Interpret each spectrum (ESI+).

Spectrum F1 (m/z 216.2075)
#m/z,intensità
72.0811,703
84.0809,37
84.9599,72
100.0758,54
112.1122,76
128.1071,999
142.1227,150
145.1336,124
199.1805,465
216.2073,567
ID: Ion C11H26N3O+, likely [M+H]+ of C11H25N3O; structure open. Likely class: Carboximidic acids and derivatives. Estimated probability 0.99. Eluted at 0.5 min.
Possible structures for C11H25N3O [M+H]+ (probability): CCCC(=O)NCCCNCCCCN (in silico): 11%; N-[3-(4-aminobutylamino)propyl]-2-methylpropanamide, CC(C)C(=O)NCCCNCCCCN (in silico): 4%; not listed: 85%
Peaks: 216.2073: C11H26N3O+ precursor; 199.1805: C11H23N2O+ (NH3 lost); 145.1336: C7H17N2O+ (C4H9N lost); 142.1227: C8H16NO+ (C3H10N2 lost); 128.1071: C7H14NO+ (C4H12N2 lost); 112.1122: C7H14N+; 100.0758: C5H10NO+; 72.0811: C4H10N+

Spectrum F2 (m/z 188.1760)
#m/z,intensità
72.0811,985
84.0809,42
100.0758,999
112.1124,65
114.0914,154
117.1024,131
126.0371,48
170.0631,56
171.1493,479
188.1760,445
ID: Neutral formula C9H21N3O ([M+H]+); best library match N1-Acetylspermidine, SMILES CC(=O)NCCCNCCCCN. (Organic acids and derivatives / Carboximidic acids and derivatives). Eluted at 0.6 min.
Peaks: 188.1760: C9H22N3O+ precursor; 171.1493: C9H19N2O+ (NH3 lost); 117.1024: C5H13N2O+ (C4H9N lost); 114.0914: C6H12NO+ (C3H10N2 lost); 112.1124: C7H14N+ (C2H8N2O lost); 100.0758: C5H10NO+ (C4H12N2 lost); 84.0809: C5H10N+; 72.0811: C4H10N+

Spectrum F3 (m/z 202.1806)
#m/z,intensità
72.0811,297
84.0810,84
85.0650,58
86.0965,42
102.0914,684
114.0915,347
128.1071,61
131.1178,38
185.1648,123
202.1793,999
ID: Composition C11H24NO2+; not identified further. Estimated probability 1.00. Eluted at 0.6 min.
Possible structures for C11H23NO2 [M+H]+ (probability): 4-Hydroxy-1-(2-hydroxyethyl)-2,2,6,6-tetramethylpiperidine, CC1(C)CC(O)CC(C)(C)N1CCO: 18%; not listed: 82%
Peaks: 202.1793: C11H24NO2+ precursor; 128.1071: C7H14NO+ (C4H10O lost); 114.0915: C6H12NO+ (C5H12O lost); 102.0914: C5H12NO+; 86.0965: C5H12N+; 85.0650: C5H9O+; 84.0810: C5H10N+; 72.0811: C4H10N+

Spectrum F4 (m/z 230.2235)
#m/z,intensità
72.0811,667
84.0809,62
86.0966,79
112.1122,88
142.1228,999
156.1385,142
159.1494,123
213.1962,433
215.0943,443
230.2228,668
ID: Ion C12H28N3O+, likely [M+H]+ of C12H27N3O; structure open. Estimated probability 0.98. Eluted at 0.6 min.
Possible structures for C12H27N3O [M+H]+ (probability): CCCCC(=O)NCCCNCCCCN (in silico): 8%; CC(C)CC(=O)NCCCNCCCCN (in silico): 3%; CC(C)CC(=O)NCCCCNCCCN (in silico): 3%; not listed: 86%
Peaks: 230.2228: C12H28N3O+ precursor; 213.1962: C12H25N2O+ (NH3 lost); 159.1494: C8H19N2O+ (C4H9N lost); 156.1385: C9H18NO+ (C3H10N2 lost); 142.1228: C8H16NO+ (C4H12N2 lost); 112.1122: C7H14N+; 86.0966: C5H12N+; 84.0809: C5H10N+; 72.0811: C4H10N+

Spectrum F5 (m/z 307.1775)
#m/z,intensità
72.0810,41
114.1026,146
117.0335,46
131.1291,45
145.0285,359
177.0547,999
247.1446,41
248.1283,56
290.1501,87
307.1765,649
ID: C15H22N4O3, seen as [M+H]+. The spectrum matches Feruloyl agmatine, COc1cc(C=CC(=O)NCCCCN=C(N)N)ccc1O (MSI level 2). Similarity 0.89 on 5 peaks. Eluted at 0.7 min.
Peaks: 307.1765: C15H23N4O3+ precursor; 177.0547: C10H9O3+ feruloyl acylium; 145.0285: C9H5O2+; 131.1291: C5H15N4+; 114.1026: C5H12N3+; 72.0810: C4H10N+

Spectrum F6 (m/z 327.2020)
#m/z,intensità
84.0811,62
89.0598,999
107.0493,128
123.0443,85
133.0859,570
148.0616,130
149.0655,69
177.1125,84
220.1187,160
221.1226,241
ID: [M+H]+ of C14H30O8: heptaethylene glycol, OCCOCCOCCOCCOCCOCCOCCO. Likely class: Organooxygen compounds. Estimated probability 0.92. Eluted at 0.7 min.
Possible structures for C14H30O8 [M+H]+ (probability): heptaethylene glycol, OCCOCCOCCOCCOCCOCCOCCO: 92%; not listed: 8%
Peaks: 177.1125: C8H17O4+; 123.0443: C7H7O2+; 107.0493: C7H7O+; 89.0598: C4H9O2+

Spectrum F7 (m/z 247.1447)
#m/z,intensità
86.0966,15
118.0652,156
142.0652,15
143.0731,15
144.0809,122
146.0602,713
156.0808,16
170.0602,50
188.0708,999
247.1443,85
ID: Composition C14H19N2O2+; not identified further. Likely class: Indoles and derivatives. Estimated probability 1.00. Eluted at 0.7 min.
Peaks: 247.1443: C14H19N2O2+ precursor; 188.0708: C11H10NO2+ (C3H9N lost); 170.0602: C11H8NO+ (C3H11NO lost); 146.0602: C9H8NO+; 144.0809: C10H10N+; 118.0652: C8H8N+

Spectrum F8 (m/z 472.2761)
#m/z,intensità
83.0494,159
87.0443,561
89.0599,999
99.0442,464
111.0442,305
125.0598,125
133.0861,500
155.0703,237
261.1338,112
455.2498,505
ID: Ion C20H42NO11+, likely [M+NH4]+ of C20H38O11; structure open. Estimated probability 0.96. Eluted at 0.7 min.
Possible structures for C20H38O11 [M+NH4]+ (probability): OCCOCCOCCOCCOC1COC2C(OCCOCCOCCO)COC12 (in silico): 12%; OCCOCCOCCOCCOC=COC=COCCOCCOCCOCCO (in silico): 3%; not listed: 85%
Peaks: 455.2498: C20H39O11+ (NH3 lost); 155.0703: C8H11O3+; 125.0598: C7H9O2+; 111.0442: C6H7O2+; 99.0442: C5H7O2+; 89.0599: C4H9O2+; 87.0443: C4H7O2+; 83.0494: C5H7O+

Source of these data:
Listed for the study as a whole: Homo sapiens, Solanum lycopersicum
Instrument: Q Exactive
Material: mixture of extracts
Method: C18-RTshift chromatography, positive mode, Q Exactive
Extract: 70/30 methanol/water, SPE
Group: mixture percent fecal 1_fecal 2_tomato_serum: 20_40_20_20
Dataset: Gradient benchmark dataset for ordination methods (q-Orbitrap data only)
Tags: non-targeted LC-MS/MS, metabolomics, Benchmarking dataset, Gradient benchmarking dataset
Repository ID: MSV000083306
